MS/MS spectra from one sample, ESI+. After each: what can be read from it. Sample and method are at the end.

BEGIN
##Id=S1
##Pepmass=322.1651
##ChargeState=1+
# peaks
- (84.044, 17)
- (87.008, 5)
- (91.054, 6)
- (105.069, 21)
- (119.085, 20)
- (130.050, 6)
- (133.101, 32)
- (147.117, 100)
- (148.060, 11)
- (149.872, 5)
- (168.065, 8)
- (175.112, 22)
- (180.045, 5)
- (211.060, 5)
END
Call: The ion is C17H24NO5+. Eluted at 391 s.
Annotated peaks: 84.044: C4H6NO+; 87.008: C3H3O3+; 91.054: C7H7+; 105.069: C8H9+; 119.085: C9H11+; 130.050: C5H8NO3+ loss of C12H16O2; 133.101: C10H13+ loss of C7H11NO5; 147.117: C11H15+ loss of C6H9NO5; 148.060: C5H10NO4+ loss of C12H14O; 168.065: C8H10NO3+ loss of C9H14O2; 175.112: C12H15O+ loss of C5H9NO4; 211.060: C10H11O5+ loss of C7H13N

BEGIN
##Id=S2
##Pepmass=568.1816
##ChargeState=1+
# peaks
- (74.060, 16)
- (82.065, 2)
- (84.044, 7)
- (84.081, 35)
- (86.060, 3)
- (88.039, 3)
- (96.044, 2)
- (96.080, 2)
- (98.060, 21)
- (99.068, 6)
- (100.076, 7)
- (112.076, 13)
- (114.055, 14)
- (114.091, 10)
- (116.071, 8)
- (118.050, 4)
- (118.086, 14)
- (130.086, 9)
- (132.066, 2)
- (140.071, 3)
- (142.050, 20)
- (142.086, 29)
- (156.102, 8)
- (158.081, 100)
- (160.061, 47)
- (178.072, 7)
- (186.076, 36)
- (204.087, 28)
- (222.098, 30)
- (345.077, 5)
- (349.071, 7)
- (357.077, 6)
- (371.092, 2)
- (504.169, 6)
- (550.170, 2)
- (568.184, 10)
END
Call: Best formula C29H29NO11 as [M+H]+; not identified further. Eluted at 364 s.
Annotated peaks: 74.060: C3H8NO+; 84.044: C4H6NO+; 84.081: C5H10N+; 98.060: C5H8NO+; 100.076: C5H10NO+; 112.076: C6H10NO+; 114.055: C5H8NO2+; 114.091: C6H12NO+; 116.071: C5H10NO2+; 118.086: C5H12NO2+; 130.086: C6H12NO2+; 142.050: C6H8NO3+; 142.086: C7H12NO2+; 156.102: C8H14NO2+; 158.081: C7H12NO3+; 160.061: C6H10NO4+; 178.072: C6H12NO5+; 186.076: C8H12NO4+; 204.087: C8H14NO5+; 222.098: C8H16NO6+; 345.077: C21H13O5+; 349.071: C20H13O6+; 357.077: C22H13O5+; 568.184: C29H30NO11+ precursor

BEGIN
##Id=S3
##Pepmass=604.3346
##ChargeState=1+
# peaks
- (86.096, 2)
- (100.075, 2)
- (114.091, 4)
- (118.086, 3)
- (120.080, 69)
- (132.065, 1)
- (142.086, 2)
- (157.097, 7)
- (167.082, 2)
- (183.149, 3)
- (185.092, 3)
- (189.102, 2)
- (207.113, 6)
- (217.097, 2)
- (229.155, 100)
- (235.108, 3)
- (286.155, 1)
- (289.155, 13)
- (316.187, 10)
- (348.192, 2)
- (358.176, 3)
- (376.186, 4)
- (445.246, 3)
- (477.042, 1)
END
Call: Likely formula C30H45N5O8 ([M+H]+, ion C30H46N5O8+). Class: Polypeptides. Eluted at 362 s.
Annotated peaks: 114.091: C6H12NO+; 120.080: C8H10N+; 157.097: C7H13N2O2+; 207.113: C11H15N2O2+; 229.155: C11H21N2O3+; 289.155: C16H21N2O3+; 316.187: C14H26N3O5+; 376.186: C19H26N3O5+

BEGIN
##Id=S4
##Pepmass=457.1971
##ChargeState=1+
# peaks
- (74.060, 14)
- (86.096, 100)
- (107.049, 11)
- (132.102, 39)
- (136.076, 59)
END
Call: The ion is C24H29N2O7+. Eluted at 387 s.
Annotated peaks: 74.060: C3H8NO+; 86.096: C5H12N+; 107.049: C7H7O+; 132.102: C6H14NO2+; 136.076: C8H10NO+

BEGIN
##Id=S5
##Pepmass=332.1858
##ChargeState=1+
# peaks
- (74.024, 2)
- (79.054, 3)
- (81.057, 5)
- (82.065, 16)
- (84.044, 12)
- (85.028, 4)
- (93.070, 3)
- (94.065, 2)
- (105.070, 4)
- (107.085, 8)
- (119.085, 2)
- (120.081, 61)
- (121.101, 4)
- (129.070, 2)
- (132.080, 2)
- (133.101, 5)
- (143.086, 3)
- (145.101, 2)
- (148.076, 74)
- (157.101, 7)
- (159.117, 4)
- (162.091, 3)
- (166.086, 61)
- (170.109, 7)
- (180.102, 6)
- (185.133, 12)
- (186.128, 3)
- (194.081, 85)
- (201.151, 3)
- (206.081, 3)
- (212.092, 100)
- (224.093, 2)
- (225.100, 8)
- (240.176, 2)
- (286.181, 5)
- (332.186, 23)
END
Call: The ion is C19H26NO4+. Eluted at 387 s.
Annotated peaks: 82.065: C5H8N+; 84.044: C4H6NO+; 107.085: C8H11+; 120.081: C8H10N+; 133.101: C10H13+ loss of C9H13NO4; 148.076: C9H10NO+ loss of C10H16O3; 157.101: C12H13+ loss of C7H13NO4; 166.086: C9H12NO2+ loss of C10H14O2; 180.102: C10H14NO2+ loss of C9H12O2; 185.133: C14H17+ loss of C5H9NO4; 194.081: C10H12NO3+ loss of C9H14O; 212.092: C10H14NO4+ loss of C9H12; 332.186: C19H26NO4+ precursor

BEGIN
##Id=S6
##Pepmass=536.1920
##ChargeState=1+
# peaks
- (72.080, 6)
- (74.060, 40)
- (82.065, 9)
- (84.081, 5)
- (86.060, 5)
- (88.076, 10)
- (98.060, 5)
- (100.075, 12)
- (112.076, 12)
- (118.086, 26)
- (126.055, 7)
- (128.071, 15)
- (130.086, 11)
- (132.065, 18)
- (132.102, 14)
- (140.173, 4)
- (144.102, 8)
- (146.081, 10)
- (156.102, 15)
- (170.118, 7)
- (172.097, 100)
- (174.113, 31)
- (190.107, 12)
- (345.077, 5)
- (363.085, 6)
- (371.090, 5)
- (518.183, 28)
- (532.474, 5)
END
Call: Ion formula probably C29H30NO9+. Eluted at 378 s.
Annotated peaks: 72.080: C4H10N+; 74.060: C3H8NO+; 82.065: C5H8N+; 84.081: C5H10N+; 86.060: C4H8NO+; 88.076: C4H10NO+; 98.060: C5H8NO+; 100.075: C5H10NO+; 112.076: C6H10NO+; 118.086: C5H12NO2+; 126.055: C6H8NO2+; 128.071: C6H10NO2+; 130.086: C6H12NO2+; 132.065: C5H10NO3+; 132.102: C6H14NO2+; 144.102: C7H14NO2+; 146.081: C6H12NO3+; 156.102: C8H14NO2+; 170.118: C9H16NO2+; 172.097: C8H14NO3+; 174.113: C8H16NO3+; 190.107: C8H16NO4+; 363.085: C21H15O6+ loss of C8H15NO3; 371.090: C23H15O5+ loss of C6H15NO4

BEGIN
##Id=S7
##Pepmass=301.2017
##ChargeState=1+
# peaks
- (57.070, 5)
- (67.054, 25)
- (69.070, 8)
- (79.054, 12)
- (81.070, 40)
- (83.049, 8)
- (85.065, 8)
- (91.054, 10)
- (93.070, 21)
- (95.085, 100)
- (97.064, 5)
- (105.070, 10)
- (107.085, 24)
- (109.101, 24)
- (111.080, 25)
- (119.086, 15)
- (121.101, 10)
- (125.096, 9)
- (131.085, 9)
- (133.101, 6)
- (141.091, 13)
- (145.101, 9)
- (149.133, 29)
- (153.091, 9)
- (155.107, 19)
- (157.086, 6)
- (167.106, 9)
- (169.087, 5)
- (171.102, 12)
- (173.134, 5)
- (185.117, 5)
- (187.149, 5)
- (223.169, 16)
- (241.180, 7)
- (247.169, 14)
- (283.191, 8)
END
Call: The ion is C16H29O5+. Eluted at 378 s.
Annotated peaks: 57.070: C4H9+; 67.054: C5H7+; 69.070: C5H9+; 79.054: C6H7+; 81.070: C6H9+; 83.049: C5H7O+; 85.065: C5H9O+; 91.054: C7H7+; 93.070: C7H9+; 95.085: C7H11+; 97.064: C6H9O+; 105.070: C8H9+ loss of C8H20O5; 107.085: C8H11+ loss of C8H18O5; 109.101: C8H13+ loss of C8H16O5; 111.080: C7H11O+ loss of C9H18O4; 119.086: C9H11+ loss of C7H18O5; 121.101: C9H13+ loss of C7H16O5; 125.096: C8H13O+ loss of C8H16O4; 131.085: C10H11+ loss of C6H18O5; 133.101: C10H13+ loss of C6H16O5; 141.091: C8H13O2+ loss of C8H16O3; 145.101: C11H13+ loss of C5H16O5; 149.133: C11H17+ loss of C5H12O5; 153.091: C9H13O2+ loss of C7H16O3; 155.107: C9H15O2+ loss of C7H14O3; 157.086: C8H13O3+ loss of C8H16O2; 167.106: C10H15O2+ loss of C6H14O3; 169.087: C9H13O3+ loss of C7H16O2; 171.102: C9H15O3+ loss of C7H14O2; 185.117: C10H17O3+ loss of C6H12O2; 187.149: C14H19+ loss of C2H10O5; 223.169: C14H23O2+ loss of C2H6O3; 241.180: C14H25O3+ loss of C2H4O2; 247.169: C16H23O2+ loss of 3 H2O; 283.191: C16H27O4+ loss of H2O

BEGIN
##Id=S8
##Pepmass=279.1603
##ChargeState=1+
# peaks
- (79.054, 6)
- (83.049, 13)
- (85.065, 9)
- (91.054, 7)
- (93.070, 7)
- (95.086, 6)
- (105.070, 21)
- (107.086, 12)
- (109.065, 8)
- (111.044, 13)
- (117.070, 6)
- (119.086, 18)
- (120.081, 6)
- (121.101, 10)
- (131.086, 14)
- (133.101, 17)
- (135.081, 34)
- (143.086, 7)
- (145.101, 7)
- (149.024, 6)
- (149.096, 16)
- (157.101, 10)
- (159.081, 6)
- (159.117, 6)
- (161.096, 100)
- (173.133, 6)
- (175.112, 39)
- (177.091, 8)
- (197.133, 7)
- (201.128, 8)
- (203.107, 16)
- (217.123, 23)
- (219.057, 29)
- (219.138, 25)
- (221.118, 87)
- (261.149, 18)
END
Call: The ion is best explained as C16H23O4+. Eluted at 366 s.
Annotated peaks: 79.054: C6H7+; 83.049: C5H7O+ loss of C11H16O3; 85.065: C5H9O+ loss of C11H14O3; 91.054: C7H7+ loss of C9H16O4; 93.070: C7H9+ loss of C9H14O4; 95.086: C7H11+ loss of C9H12O4; 105.070: C8H9+ loss of C8H14O4; 107.086: C8H11+ loss of C8H12O4; 109.065: C7H9O+ loss of C9H14O3; 111.044: C6H7O2+ loss of C10H16O2; 117.070: C9H9+ loss of C7H14O4; 119.086: C9H11+ loss of C7H12O4; 121.101: C9H13+ loss of C7H10O4; 131.086: C10H11+ loss of C6H12O4; 133.101: C10H13+ loss of C6H10O4; 135.081: C9H11O+ loss of C7H12O3; 143.086: C11H11+ loss of C5H12O4; 145.101: C11H13+ loss of C5H10O4; 149.024: C8H5O3+ loss of C8H18O; 149.096: C10H13O+ loss of C6H10O3; 157.101: C12H13+ loss of C4H10O4; 159.081: C11H11O+ loss of C5H12O3; 159.117: C12H15+ loss of C4H8O4; 161.096: C11H13O+ loss of C5H10O3; 173.133: C13H17+ loss of C3H6O4; 175.112: C12H15O+ loss of C4H8O3; 177.091: C11H13O2+ loss of C5H10O2; 197.133: C15H17+ loss of CH6O4; 201.128: C14H17O+ loss of C2H6O3; 203.107: C13H15O2+ loss of C3H8O2; 217.123: C14H17O2+ loss of C2H6O2; 219.138: C14H19O2+ loss of C2H4O2; 221.118: C13H17O3+ loss of C3H6O; 261.149: C16H21O3+ loss of H2O

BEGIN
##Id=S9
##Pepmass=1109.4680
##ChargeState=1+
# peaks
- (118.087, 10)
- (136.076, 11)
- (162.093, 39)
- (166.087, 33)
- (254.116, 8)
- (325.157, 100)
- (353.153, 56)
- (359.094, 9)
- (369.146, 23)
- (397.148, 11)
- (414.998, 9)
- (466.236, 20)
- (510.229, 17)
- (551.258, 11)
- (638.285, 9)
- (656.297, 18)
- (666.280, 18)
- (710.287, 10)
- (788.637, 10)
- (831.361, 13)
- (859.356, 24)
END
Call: Unknown. Eluted at 365 s.

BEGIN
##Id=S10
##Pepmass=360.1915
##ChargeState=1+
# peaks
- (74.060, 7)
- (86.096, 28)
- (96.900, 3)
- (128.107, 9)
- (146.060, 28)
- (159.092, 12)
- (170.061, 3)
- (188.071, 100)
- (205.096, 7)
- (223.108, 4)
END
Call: Likely formula C19H25N3O4 ([M+H]+, ion C19H26N3O4+). Class: Carboxylic acids and derivatives. Eluted at 365 s.
Annotated peaks: 74.060: C3H8NO+; 86.096: C5H12N+; 128.107: C7H14NO+; 146.060: C9H8NO+; 159.092: C10H11N2+; 188.071: C11H10NO2+ loss of C8H16N2O2; 205.096: C11H13N2O2+ loss of C8H13NO2; 223.108: C11H15N2O3+ loss of C8H11NO

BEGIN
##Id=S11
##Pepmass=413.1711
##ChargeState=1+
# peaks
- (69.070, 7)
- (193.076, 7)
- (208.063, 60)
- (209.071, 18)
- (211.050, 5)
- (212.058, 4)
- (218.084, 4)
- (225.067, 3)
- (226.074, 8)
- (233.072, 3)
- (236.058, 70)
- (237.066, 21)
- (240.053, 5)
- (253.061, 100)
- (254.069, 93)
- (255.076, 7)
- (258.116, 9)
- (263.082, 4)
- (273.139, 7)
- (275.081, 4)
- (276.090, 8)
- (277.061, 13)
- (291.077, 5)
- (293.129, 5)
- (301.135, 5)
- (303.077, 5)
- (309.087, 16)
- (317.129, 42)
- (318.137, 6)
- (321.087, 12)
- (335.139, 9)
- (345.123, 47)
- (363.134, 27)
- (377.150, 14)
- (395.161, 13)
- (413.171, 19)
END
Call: Likely formula C22H24N2O6 ([M+H]+, ion C22H25N2O6+). Class: Diazanaphthalenes. Eluted at 392 s.
Annotated peaks: 69.070: C5H9+; 193.076: C13H9N2+; 208.063: C13H8N2O+•; 209.071: C13H9N2O+; 211.050: C12H7N2O2+; 236.058: C14H8N2O2+•; 237.066: C14H9N2O2+ loss of C8H16O4; 253.061: C14H9N2O3+ loss of C8H16O3; 254.069: C14H10N2O3+•; 255.076: C14H11N2O3+ loss of C8H14O3; 263.082: C16H11N2O2+ loss of C6H14O4; 273.139: C19H17N2+ loss of C3H8O6; 293.129: C18H17N2O2+ loss of C4H8O4; 309.087: C17H13N2O4+ loss of C5H12O2; 317.129: C20H17N2O2+ loss of C2H8O4; 335.139: C20H19N2O3+ loss of C2H6O3; 345.123: C21H17N2O3+ loss of CH8O3; 363.134: C21H19N2O4+ loss of CH6O2; 377.150: C22H21N2O4+ loss of 2 H2O; 395.161: C22H23N2O5+ loss of H2O; 413.171: C22H25N2O6+ precursor

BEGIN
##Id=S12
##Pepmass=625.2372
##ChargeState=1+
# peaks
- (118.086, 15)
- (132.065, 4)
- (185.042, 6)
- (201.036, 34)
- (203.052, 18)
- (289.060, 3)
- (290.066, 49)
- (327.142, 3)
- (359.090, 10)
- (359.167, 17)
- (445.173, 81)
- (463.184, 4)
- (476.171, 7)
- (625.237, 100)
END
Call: Likely formula C30H38N2O11 ([M+Na]+, ion C30H38N2NaO11+). Another ion of the same compound would help confirm this. Eluted at 368 s.
Annotated peaks: 118.086: C5H12NO2+; 132.065: C5H10NO3+; 185.042: C6H10NaO5+; 201.036: C6H10NaO6+; 203.052: C6H12NaO6+; 290.066: C14H12NO6+; 445.173: C24H26N2NaO5+ loss of C6H12O6; 463.184: C24H28N2NaO6+ loss of C6H10O5; 476.171: C27H26NO7+ loss of C3H12NNaO4; 625.237: C30H38N2NaO11+ precursor

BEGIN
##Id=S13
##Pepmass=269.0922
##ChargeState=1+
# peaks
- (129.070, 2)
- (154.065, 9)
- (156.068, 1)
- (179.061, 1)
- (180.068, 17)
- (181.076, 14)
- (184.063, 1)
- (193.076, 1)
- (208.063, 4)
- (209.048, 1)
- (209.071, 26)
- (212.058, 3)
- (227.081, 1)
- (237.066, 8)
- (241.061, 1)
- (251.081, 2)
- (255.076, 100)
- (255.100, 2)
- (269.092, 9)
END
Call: Likely formula C15H12N2O3 ([M+H]+, ion C15H13N2O3+). Eluted at 370 s.
Annotated peaks: 154.065: C11H8N+ loss of C4H5NO3; 180.068: C12H8N2+•; 181.076: C12H9N2+ loss of C3H4O3; 209.071: C13H9N2O+ loss of C2H4O2; 237.066: C14H9N2O2+ loss of CH4O; 255.076: C14H11N2O3+ loss of CH2; 269.092: C15H13N2O3+ precursor
Candidates for C15H12N2O3 [M+H]+, with the chance of each: 0.31 methyl 6-(hydroxymethyl)phenazine-1-carboxylate, COC(=O)c1cccc2nc3c(CO)cccc3nc12; 0.04 methyl 2-(2-hydroxyphenyl)-1H-benzimidazole-4-carboxylate, COC(=O)c1cccc2[nH]c(-c3ccccc3O)nc12; 0.03 COC(=O)c1cccc2c1NC(=O)c1ccccc1N2; 0.62 something else

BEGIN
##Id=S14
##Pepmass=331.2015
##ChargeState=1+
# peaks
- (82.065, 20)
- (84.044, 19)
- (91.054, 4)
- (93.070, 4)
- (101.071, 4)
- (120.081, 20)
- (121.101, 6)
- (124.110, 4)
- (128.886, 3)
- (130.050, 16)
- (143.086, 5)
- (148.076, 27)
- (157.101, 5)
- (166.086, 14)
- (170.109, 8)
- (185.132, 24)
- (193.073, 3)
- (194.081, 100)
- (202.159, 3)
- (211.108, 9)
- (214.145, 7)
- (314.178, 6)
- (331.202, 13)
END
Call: Ion formula probably C19H27N2O3+. Eluted at 364 s.
Annotated peaks: 82.065: C5H8N+; 84.044: C4H6NO+; 120.081: C8H10N+; 121.101: C9H13+; 130.050: C5H8NO3+; 143.086: C11H11+ loss of C8H16N2O3; 148.076: C9H10NO+ loss of C10H17NO2; 157.101: C12H13+ loss of C7H14N2O3; 166.086: C9H12NO2+ loss of C10H15NO; 185.132: C14H17+ loss of C5H10N2O3; 194.081: C10H12NO3+ loss of C9H15N; 211.108: C10H15N2O3+ loss of C9H12; 331.202: C19H27N2O3+ precursor

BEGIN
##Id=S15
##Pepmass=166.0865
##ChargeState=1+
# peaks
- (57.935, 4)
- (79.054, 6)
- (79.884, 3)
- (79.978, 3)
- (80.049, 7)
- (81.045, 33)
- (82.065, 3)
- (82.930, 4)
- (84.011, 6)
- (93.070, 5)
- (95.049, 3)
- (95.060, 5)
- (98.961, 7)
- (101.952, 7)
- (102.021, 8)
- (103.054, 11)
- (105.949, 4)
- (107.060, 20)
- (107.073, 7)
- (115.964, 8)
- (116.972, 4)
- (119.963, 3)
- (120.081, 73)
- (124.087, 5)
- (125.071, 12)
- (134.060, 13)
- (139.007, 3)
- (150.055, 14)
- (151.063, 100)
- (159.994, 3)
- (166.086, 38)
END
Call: Likely formula C9H11NO2 ([M+H]+, ion C9H12NO2+). Eluted at 380 s.
Annotated peaks: 79.054: C6H7+ loss of C3H5NO2; 80.049: C5H6N+ loss of C4H6O2; 93.070: C7H9+ loss of C2H3NO2; 103.054: C8H7+ loss of CH5NO2; 120.081: C8H10N+ loss of CH2O2; 134.060: C8H8NO+ loss of CH4O; 150.055: C8H8NO2+ loss of CH4; 151.063: C8H9NO2+•; 166.086: C9H12NO2+ precursor
Candidates for C9H11NO2 [M+H]+, with the chance of each: 0.32 4-(Dimethylamino)benzoic acid, CN(C)c1ccc(C(=O)O)cc1; 0.06 3-methyl-4-(methylamino)benzoic acid, CNc1ccc(C(=O)O)cc1C; 0.04 Phenylalanine, NC(Cc1ccccc1)C(=O)O; 0.58 something else

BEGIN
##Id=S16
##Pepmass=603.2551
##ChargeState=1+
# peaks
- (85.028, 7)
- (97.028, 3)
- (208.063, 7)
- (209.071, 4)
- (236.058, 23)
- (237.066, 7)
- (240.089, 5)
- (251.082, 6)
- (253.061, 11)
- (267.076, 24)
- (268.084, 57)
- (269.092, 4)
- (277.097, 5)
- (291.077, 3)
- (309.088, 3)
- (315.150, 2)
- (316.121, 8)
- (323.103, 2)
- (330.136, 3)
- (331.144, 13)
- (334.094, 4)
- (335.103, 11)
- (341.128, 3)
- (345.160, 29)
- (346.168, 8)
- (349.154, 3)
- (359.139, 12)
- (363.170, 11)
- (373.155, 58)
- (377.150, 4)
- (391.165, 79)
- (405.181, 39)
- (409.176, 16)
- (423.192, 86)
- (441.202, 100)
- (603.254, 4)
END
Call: Likely formula C30H38N2O11 ([M+H]+, ion C30H39N2O11+). Eluted at 382 s.
Annotated peaks: 85.028: C4H5O2+; 236.058: C14H8N2O2+•; 237.066: C14H9N2O2+; 251.082: C15H11N2O2+; 253.061: C14H9N2O3+; 267.076: C15H11N2O3+; 268.084: C15H12N2O3+•; 277.097: C17H13N2O2+; 331.144: C21H19N2O2+; 335.103: C19H15N2O4+; 345.160: C22H21N2O2+; 363.170: C22H23N2O3+; 391.165: C23H23N2O4+; 405.181: C24H25N2O4+ loss of C6H14O7; 409.176: C23H25N2O5+ loss of C7H14O6; 423.192: C24H27N2O5+ loss of C6H12O6; 441.202: C24H29N2O6+ loss of C6H10O5; 603.254: C30H39N2O11+ precursor

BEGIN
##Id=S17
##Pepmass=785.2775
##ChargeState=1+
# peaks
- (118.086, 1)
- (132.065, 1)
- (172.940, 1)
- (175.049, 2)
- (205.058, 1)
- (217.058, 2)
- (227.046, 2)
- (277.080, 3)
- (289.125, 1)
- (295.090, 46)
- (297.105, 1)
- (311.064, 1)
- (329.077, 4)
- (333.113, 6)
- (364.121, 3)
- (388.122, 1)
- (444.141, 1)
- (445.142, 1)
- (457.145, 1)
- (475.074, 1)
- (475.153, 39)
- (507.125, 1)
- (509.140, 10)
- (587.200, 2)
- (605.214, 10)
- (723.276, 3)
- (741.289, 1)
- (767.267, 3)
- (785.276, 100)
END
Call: No confident match or formula. Eluted at 375 s.

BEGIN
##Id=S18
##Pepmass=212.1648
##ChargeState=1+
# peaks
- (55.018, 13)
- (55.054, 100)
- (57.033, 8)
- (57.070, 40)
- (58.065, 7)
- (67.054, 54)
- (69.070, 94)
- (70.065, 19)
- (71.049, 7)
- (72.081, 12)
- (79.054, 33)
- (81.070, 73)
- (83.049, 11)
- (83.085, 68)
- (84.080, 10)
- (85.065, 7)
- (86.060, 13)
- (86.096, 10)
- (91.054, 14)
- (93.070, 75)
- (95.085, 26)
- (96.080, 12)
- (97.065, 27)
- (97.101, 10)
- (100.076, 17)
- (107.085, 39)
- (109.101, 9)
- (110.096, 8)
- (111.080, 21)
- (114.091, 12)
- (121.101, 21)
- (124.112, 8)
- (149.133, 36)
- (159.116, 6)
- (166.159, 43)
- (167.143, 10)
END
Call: The ion is C12H22NO2+. Eluted at 373 s.
Annotated peaks: 55.018: C3H3O+ loss of C9H19NO; 55.054: C4H7+ loss of C8H15NO2; 57.033: C3H5O+ loss of C9H17NO; 57.070: C4H9+ loss of C8H13NO2; 58.065: C3H8N+ loss of C9H14O2; 67.054: C5H7+ loss of C7H15NO2; 69.070: C5H9+ loss of C7H13NO2; 70.065: C4H8N+ loss of C8H14O2; 71.049: C4H7O+ loss of C8H15NO; 72.081: C4H10N+ loss of C8H12O2; 79.054: C6H7+ loss of C6H15NO2; 81.070: C6H9+ loss of C6H13NO2; 83.049: C5H7O+ loss of C7H15NO; 83.085: C6H11+ loss of C6H11NO2; 84.080: C5H10N+ loss of C7H12O2; 85.065: C5H9O+ loss of C7H13NO; 86.060: C4H8NO+ loss of C8H14O; 86.096: C5H12N+ loss of C7H10O2; 91.054: C7H7+ loss of C5H15NO2; 93.070: C7H9+ loss of C5H13NO2; 95.085: C7H11+ loss of C5H11NO2; 96.080: C6H10N+ loss of C6H12O2; 97.065: C6H9O+ loss of C6H13NO; 97.101: C7H13+ loss of C5H9NO2; 100.076: C5H10NO+ loss of C7H12O; 107.085: C8H11+ loss of C4H11NO2; 109.101: C8H13+ loss of C4H9NO2; 110.096: C7H12N+ loss of C5H10O2; 111.080: C7H11O+ loss of C5H11NO; 114.091: C6H12NO+ loss of C6H10O; 121.101: C9H13+ loss of C3H9NO2; 124.112: C8H14N+ loss of C4H8O2; 149.133: C11H17+ loss of CH5NO2; 159.116: C12H15+ loss of 2 H2O + NH3; 166.159: C11H20N+ loss of CH2O2; 167.143: C11H19O+ loss of CH3NO
Candidates, with the chance of each: 0.06 12-amino-12-oxododecanoic acid, NC(=O)CCCCCCCCCCC(=O)O as [M+H-H2O]+ (in silico); 0.06 azacyclotridecane-2,13-dione, O=C1CCCCCCCCCCC(=O)N1 as [M+H]+; 0.88 something else

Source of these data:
Organism: Amycolatopsis japonicum
MS platform: Orbitrap ID-X
Preparation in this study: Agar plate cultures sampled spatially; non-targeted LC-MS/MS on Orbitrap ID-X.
Genotype: EDDS gene deletion mutant
Setting: agar plate
Study: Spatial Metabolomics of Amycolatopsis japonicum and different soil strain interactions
